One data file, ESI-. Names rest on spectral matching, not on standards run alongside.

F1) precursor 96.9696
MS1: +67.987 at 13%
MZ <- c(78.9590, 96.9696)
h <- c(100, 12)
annotation <- c("O3P-", "H2O4P- precursor")
-> Composition H2O4P-; not identified further. Possibly formed in the source. Confidence 0.98. Retention time: 9.7 min. Collision energy 57.

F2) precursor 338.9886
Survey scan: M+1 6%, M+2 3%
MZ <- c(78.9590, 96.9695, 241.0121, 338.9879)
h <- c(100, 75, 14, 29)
annotation <- c("O3P-", "H2O4P-", "C6H10O8P-", "C6H13O12P2- precursor")
-> C6H13O12P2-; most likely C6H14O12P2 as [M-H]-. No structure assigned. Class: Organooxygen compounds. Confidence 0.98. Retention time: 9.7 min. Collision energy 57.
Structure candidates for C6H14O12P2 [M-H]-, most likely first: Fosfructose, O=P(O)(O)OCC1OC(O)(COP(=O)(O)O)C(O)C1O, p=30% | 1,6-di-O-phosphono-fructose, O=C(COP(=O)(O)O)C(O)C(O)C(O)COP(=O)(O)O, p=14% | Fructose 2,6-bisphosphate, O=P(O)(O)OCC1OC(CO)(OP(=O)(O)O)C(O)C1O, p=13% | none of these, p=43%

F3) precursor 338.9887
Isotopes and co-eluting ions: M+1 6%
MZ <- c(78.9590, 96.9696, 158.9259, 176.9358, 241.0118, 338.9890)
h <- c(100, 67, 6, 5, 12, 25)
annotation <- c("O3P-", "H2O4P-", NA, NA, "C6H10O8P-", "C6H13O12P2- precursor")
-> C6H13O12P2-; most likely C6H14O12P2 as [M-H]-. No structure assigned. Class: Organooxygen compounds. Confidence 0.99. Retention time: 9.8 min. Collision energy 57.
Structure candidates for C6H14O12P2 [M-H]-, most likely first: Fosfructose, O=P(O)(O)OCC1OC(O)(COP(=O)(O)O)C(O)C1O, p=30% | 1,6-di-O-phosphono-fructose, O=C(COP(=O)(O)O)C(O)C(O)C(O)COP(=O)(O)O, p=14% | Fructose 2,6-bisphosphate, O=P(O)(O)OCC1OC(CO)(OP(=O)(O)O)C(O)C1O, p=13% | none of these, p=43%

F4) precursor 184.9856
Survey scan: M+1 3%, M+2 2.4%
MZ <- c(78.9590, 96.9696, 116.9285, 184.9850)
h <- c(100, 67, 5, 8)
annotation <- c("O3P-", "H2O4P-", NA, "C3H6O7P- precursor")
-> C3H6O7P-; most likely C3H7O7P as [M-H]-. No structure assigned. Confidence 0.98. Retention time: 9.9 min. Collision energy 57.
Structure candidates for C3H7O7P [M-H]-, most likely first: 2-phosphoglyceric acid, O=C(O)C(CO)OP(=O)(O)O, p=17% | 3-phosphoglyceric acid, O=C(O)C(O)COP(=O)(O)O, p=17% | phosphono 2,3-dihydroxypropanoate, O=C(OP(=O)(O)O)C(O)CO, p=4% | none of these, p=62%

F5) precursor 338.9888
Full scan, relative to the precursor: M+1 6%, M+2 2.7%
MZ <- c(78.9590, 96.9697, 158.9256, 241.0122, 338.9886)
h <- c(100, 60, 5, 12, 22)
annotation <- c("O3P-", "H2O4P-", NA, "C6H10O8P-", "C6H13O12P2- precursor")
-> C6H13O12P2-; most likely C6H14O12P2 as [M-H]-. No structure assigned. Class: Organooxygen compounds. Confidence 0.97. Retention time: 9.9 min. Collision energy 57.
Structure candidates for C6H14O12P2 [M-H]-, most likely first: Fosfructose, O=P(O)(O)OCC1OC(O)(COP(=O)(O)O)C(O)C1O, p=30% | 1,6-di-O-phosphono-fructose, O=C(COP(=O)(O)O)C(O)C(O)C(O)COP(=O)(O)O, p=14% | Fructose 2,6-bisphosphate, O=P(O)(O)OCC1OC(CO)(OP(=O)(O)O)C(O)C1O, p=13% | none of these, p=43%

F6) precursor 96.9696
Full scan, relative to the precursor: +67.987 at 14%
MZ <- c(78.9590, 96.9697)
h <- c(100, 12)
annotation <- c("O3P-", "H2O4P- precursor")
-> Composition H2O4P-; not identified further. Possibly formed in the source. Confidence 0.96. Retention time: 9.9 min. Collision energy 57.

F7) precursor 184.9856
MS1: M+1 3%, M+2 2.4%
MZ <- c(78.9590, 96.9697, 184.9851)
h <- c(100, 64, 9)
annotation <- c("O3P-", "H2O4P-", "C3H6O7P- precursor")
-> Composition C3H6O7P-; not identified further. Confidence 1.00. Retention time: 9.9 min. Collision energy 57.

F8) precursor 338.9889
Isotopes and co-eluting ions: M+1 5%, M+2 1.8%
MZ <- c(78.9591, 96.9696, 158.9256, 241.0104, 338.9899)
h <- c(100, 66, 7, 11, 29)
annotation <- c("O3P-", "H2O4P-", NA, NA, "C6H13O12P2- precursor")
-> C6H13O12P2-; most likely C6H14O12P2 as [M-H]-. No structure assigned. Confidence 0.98. Retention time: 9.9 min. Collision energy 57.
Structure candidates for C6H14O12P2 [M-H]-, most likely first: Fosfructose, O=P(O)(O)OCC1OC(O)(COP(=O)(O)O)C(O)C1O, p=30% | 1,6-di-O-phosphono-fructose, O=C(COP(=O)(O)O)C(O)C(O)C(O)COP(=O)(O)O, p=14% | Fructose 2,6-bisphosphate, O=P(O)(O)OCC1OC(CO)(OP(=O)(O)O)C(O)C1O, p=13% | none of these, p=43%

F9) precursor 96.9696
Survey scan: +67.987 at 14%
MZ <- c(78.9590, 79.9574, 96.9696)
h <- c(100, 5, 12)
annotation <- c("O3P-", NA, "H2O4P- precursor")
-> Composition H2O4P-; not identified further. Possibly formed in the source. Confidence 0.98. Retention time: 9.9 min. Collision energy 57.

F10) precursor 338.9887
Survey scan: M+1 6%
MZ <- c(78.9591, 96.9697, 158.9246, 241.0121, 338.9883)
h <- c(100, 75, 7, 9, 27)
annotation <- c("O3P-", "H2O4P-", NA, "C6H10O8P-", "C6H13O12P2- precursor")
-> C6H13O12P2-; most likely C6H14O12P2 as [M-H]-. No structure assigned. Class: Organooxygen compounds. Confidence 0.99. Retention time: 10.0 min. Collision energy 57.
Structure candidates for C6H14O12P2 [M-H]-, most likely first: Fosfructose, O=P(O)(O)OCC1OC(O)(COP(=O)(O)O)C(O)C1O, p=30% | 1,6-di-O-phosphono-fructose, O=C(COP(=O)(O)O)C(O)C(O)C(O)COP(=O)(O)O, p=14% | Fructose 2,6-bisphosphate, O=P(O)(O)OCC1OC(CO)(OP(=O)(O)O)C(O)C1O, p=13% | none of these, p=43%

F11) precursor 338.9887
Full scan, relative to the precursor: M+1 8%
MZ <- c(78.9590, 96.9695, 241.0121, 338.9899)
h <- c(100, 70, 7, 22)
annotation <- c("O3P-", "H2O4P-", "C6H10O8P-", "C6H13O12P2- precursor")
-> C6H13O12P2-; most likely C6H14O12P2 as [M-H]-. No structure assigned. Confidence 0.98. Retention time: 10.1 min. Collision energy 57.
Structure candidates for C6H14O12P2 [M-H]-, most likely first: Fosfructose, O=P(O)(O)OCC1OC(O)(COP(=O)(O)O)C(O)C1O, p=30% | 1,6-di-O-phosphono-fructose, O=C(COP(=O)(O)O)C(O)C(O)C(O)COP(=O)(O)O, p=14% | Fructose 2,6-bisphosphate, O=P(O)(O)OCC1OC(CO)(OP(=O)(O)O)C(O)C1O, p=13% | none of these, p=43%

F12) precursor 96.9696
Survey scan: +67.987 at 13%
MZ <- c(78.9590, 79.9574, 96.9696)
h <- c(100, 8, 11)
annotation <- c("O3P-", NA, "H2O4P- precursor")
-> Composition H2O4P-; not identified further. Possibly formed in the source. Confidence 0.98. Retention time: 10.2 min. Collision energy 57.

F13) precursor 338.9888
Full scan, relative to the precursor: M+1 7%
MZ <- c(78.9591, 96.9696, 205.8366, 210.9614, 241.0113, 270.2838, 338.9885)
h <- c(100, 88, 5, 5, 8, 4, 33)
annotation <- c("O3P-", "H2O4P-", NA, NA, "C6H10O8P-", NA, "C6H13O12P2- precursor")
-> C6H13O12P2-; most likely C6H14O12P2 as [M-H]-. No structure assigned. Class: Organooxygen compounds. Confidence 0.98. Retention time: 10.2 min. Collision energy 57.
Structure candidates for C6H14O12P2 [M-H]-, most likely first: Fosfructose, O=P(O)(O)OCC1OC(O)(COP(=O)(O)O)C(O)C1O, p=30% | 1,6-di-O-phosphono-fructose, O=C(COP(=O)(O)O)C(O)C(O)C(O)COP(=O)(O)O, p=14% | Fructose 2,6-bisphosphate, O=P(O)(O)OCC1OC(CO)(OP(=O)(O)O)C(O)C1O, p=13% | none of these, p=43%

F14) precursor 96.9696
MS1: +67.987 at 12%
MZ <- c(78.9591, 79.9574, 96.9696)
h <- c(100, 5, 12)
annotation <- c("O3P-", NA, "H2O4P- precursor")
-> Composition H2O4P-; not identified further. Possibly formed in the source. Confidence 0.98. Retention time: 10.2 min. Collision energy 57.

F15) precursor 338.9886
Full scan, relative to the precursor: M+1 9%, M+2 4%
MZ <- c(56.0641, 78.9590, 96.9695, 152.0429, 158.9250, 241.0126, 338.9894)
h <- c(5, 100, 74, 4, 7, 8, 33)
annotation <- c(NA, "O3P-", "H2O4P-", NA, NA, "C6H10O8P-", "C6H13O12P2- precursor")
-> C6H13O12P2-; most likely C6H14O12P2 as [M-H]-. No structure assigned. Confidence 0.98. Retention time: 10.3 min. Collision energy 57.
Structure candidates for C6H14O12P2 [M-H]-, most likely first: Fosfructose, O=P(O)(O)OCC1OC(O)(COP(=O)(O)O)C(O)C1O, p=30% | 1,6-di-O-phosphono-fructose, O=C(COP(=O)(O)O)C(O)C(O)C(O)COP(=O)(O)O, p=14% | Fructose 2,6-bisphosphate, O=P(O)(O)OCC1OC(CO)(OP(=O)(O)O)C(O)C1O, p=13% | none of these, p=43%

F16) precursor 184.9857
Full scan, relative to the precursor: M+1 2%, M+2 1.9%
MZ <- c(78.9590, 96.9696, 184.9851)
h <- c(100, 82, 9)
annotation <- c("O3P-", "H2O4P-", "C3H6O7P- precursor")
-> C3H6O7P-; most likely C3H7O7P as [M-H]-. No structure assigned. Confidence 0.96. Retention time: 10.3 min. Collision energy 57.
Structure candidates for C3H7O7P [M-H]-, most likely first: 3-phosphoglyceric acid, O=C(O)C(O)COP(=O)(O)O, p=22% | 2-phosphoglyceric acid, O=C(O)C(CO)OP(=O)(O)O, p=12% | none of these, p=66%

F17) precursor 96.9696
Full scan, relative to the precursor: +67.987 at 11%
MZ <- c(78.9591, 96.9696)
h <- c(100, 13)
annotation <- c("O3P-", "H2O4P- precursor")
-> Composition H2O4P-; not identified further. Possibly formed in the source. Confidence 0.98. Retention time: 10.3 min. Collision energy 57.

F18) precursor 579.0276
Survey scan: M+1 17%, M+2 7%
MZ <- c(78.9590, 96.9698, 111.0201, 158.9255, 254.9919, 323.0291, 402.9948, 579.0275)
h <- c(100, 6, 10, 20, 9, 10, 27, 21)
annotation <- c("O3P-", "H2O4P-", "C4H3N2O2-", NA, "C6H8O9P-", NA, "C9H13N2O12P2-", "C15H21N2O18P2- precursor")
-> Uridine 5'-diphosphoglucuronic acid, C15H22N2O18P2, [M-H]-, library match (level 2). SMILES O=C(O)C1OC(OP(=O)(O)OP(=O)(O)OCC2OC(n3ccc(=O)[nH]c3=O)C(O)C2O)C(O)C(O)C1O Regioisomers cannot be ruled out by MS2. Belongs to Nucleosides, nucleotides, and analogues / Pyrimidine nucleotides. Retention time: 10.3 min. Collision energy 57.

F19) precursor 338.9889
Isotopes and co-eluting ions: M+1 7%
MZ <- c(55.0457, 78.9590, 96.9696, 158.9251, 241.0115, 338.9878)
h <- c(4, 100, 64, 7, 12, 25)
annotation <- c(NA, "O3P-", "H2O4P-", NA, "C6H10O8P-", "C6H13O12P2- precursor")
-> C6H13O12P2-; most likely C6H14O12P2 as [M-H]-. No structure assigned. Class: Organooxygen compounds. Confidence 0.98. Retention time: 10.3 min. Collision energy 57.
Structure candidates for C6H14O12P2 [M-H]-, most likely first: Fosfructose, O=P(O)(O)OCC1OC(O)(COP(=O)(O)O)C(O)C1O, p=30% | 1,6-di-O-phosphono-fructose, O=C(COP(=O)(O)O)C(O)C(O)C(O)COP(=O)(O)O, p=14% | Fructose 2,6-bisphosphate, O=P(O)(O)OCC1OC(CO)(OP(=O)(O)O)C(O)C1O, p=13% | none of these, p=43%

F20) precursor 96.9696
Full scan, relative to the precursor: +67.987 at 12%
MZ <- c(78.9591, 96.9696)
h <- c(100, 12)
annotation <- c("O3P-", "H2O4P- precursor")
-> Composition H2O4P-; not identified further. Possibly formed in the source. Confidence 0.94. Retention time: 10.4 min. Collision energy 57.

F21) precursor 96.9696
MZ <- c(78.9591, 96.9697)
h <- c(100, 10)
annotation <- c("O3P-", "H2O4P- precursor")
-> Composition H2O4P-; not identified further. Possibly formed in the source. Confidence 0.98. Retention time: 10.4 min. Collision energy 57.

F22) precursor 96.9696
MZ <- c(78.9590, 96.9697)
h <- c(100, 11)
annotation <- c("O3P-", "H2O4P- precursor")
-> Composition H2O4P-; not identified further. Possibly formed in the source. Confidence 0.98. Retention time: 10.5 min. Collision energy 57.

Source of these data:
Mass spectrometer: Thermo Q Exactive HF hybrid Orbitrap
Run type: blank
Dataset: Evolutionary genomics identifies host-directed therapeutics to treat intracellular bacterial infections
